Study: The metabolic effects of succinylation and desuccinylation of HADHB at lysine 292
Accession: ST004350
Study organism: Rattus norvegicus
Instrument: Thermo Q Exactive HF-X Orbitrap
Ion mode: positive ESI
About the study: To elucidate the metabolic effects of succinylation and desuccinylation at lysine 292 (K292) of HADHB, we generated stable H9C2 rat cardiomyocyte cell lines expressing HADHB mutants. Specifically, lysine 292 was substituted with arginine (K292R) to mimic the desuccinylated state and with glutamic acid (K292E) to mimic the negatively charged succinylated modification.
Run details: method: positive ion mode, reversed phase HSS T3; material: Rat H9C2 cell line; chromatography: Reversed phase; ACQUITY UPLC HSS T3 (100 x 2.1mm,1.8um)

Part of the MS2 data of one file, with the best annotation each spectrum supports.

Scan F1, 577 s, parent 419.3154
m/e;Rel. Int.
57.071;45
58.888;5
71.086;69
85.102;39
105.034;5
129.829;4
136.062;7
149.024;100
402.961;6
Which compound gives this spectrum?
C26H43O4+ fits the precursor and fragments; [M+H]+ of C26H42O4. Structure not assigned.
Peak formulas, by exact mass: 57.071 C4H9+; 71.086 C5H11+; 85.102 C6H13+; 105.034 C7H5O+; 149.024 C8H5O3+

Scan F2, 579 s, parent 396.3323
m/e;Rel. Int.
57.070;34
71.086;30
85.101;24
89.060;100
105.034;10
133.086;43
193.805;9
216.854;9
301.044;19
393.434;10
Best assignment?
Likely formula C20H42O6 ([M+NH4]+, ion C20H46NO6+). Class: Organooxygen compounds.
Ranked candidates for C20H42O6 [M+NH4]+: 2-[2-[2-[2-(2-decoxyethoxy)ethoxy]ethoxy]ethoxy]ethanol, CCCCCCCCCCOCCOCCOCCOCCOCCO 49%; CCCCCCC(C)CCOCCOCCOCCOCCOCCO 4%; CCCCC(C)CCCCOCCOCCOCCOCCOCCO 3%; other 44%
Peak formulas, by exact mass: 57.070 C4H9+; 71.086 C5H11+; 85.101 C6H13+; 89.060 C4H9O2+; 105.034 C7H5O+; 133.086 C6H13O3+

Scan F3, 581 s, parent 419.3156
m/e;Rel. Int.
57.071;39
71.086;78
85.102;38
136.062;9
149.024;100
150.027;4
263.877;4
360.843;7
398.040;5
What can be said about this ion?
Best formula C26H42O4 as [M+H]+; not identified further.
Peak formulas, by exact mass: 57.071 C4H9+; 71.086 C5H11+; 85.102 C6H13+; 149.024 C8H5O3+

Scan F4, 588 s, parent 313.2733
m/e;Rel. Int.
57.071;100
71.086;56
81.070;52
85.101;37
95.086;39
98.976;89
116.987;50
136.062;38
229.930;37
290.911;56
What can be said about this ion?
Ion formula C19H37O3+; adduct and structure open.
Peak formulas, by exact mass: 57.071 C4H9+; 71.086 C5H11+; 81.070 C6H9+; 85.101 C6H13+; 95.086 C7H11+

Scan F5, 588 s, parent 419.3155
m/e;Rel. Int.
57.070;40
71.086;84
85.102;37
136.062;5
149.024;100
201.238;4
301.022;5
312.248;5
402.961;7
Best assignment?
Best formula C26H42O4 as [M+H]+; not identified further.
Peak formulas, by exact mass: 57.070 C4H9+; 71.086 C5H11+; 85.102 C6H13+; 149.024 C8H5O3+

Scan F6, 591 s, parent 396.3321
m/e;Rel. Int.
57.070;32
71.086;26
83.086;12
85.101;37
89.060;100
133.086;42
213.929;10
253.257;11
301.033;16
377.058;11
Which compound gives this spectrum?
Likely formula C20H42O6 ([M+NH4]+, ion C20H46NO6+). Class: Organooxygen compounds.
Ranked candidates for C20H42O6 [M+NH4]+: 2-[2-[2-[2-(2-decoxyethoxy)ethoxy]ethoxy]ethoxy]ethanol, CCCCCCCCCCOCCOCCOCCOCCOCCO 49%; CCCCCCC(C)CCOCCOCCOCCOCCOCCO 4%; CCCCC(C)CCCCOCCOCCOCCOCCOCCO 3%; other 44%
Peak formulas, by exact mass: 57.070 C4H9+; 71.086 C5H11+; 83.086 C6H11+; 85.101 C6H13+; 89.060 C4H9O2+; 133.086 C6H13O3+

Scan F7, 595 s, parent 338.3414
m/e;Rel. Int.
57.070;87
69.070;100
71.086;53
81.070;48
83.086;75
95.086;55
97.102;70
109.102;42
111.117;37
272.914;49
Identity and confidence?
[M+H]+ of C22H43NO. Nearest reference: FA 22:1 amide; the fit is partial. The chain is known only by its carbons and double bonds.
Peak formulas, by exact mass: 57.070 C4H9+; 69.070 C5H9+; 71.086 C5H11+; 81.070 C6H9+; 83.086 C6H11+; 95.086 C7H11+; 97.102 C7H13+; 109.102 C8H13+; 111.117 C8H15+

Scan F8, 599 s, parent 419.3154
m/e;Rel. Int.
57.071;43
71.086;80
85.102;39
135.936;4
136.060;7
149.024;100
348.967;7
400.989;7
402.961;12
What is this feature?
Ion C26H43O4+; neutral C26H42O4, RDBE 6; structure open.
Peak formulas, by exact mass: 57.071 C4H9+; 71.086 C5H11+; 85.102 C6H13+; 149.024 C8H5O3+
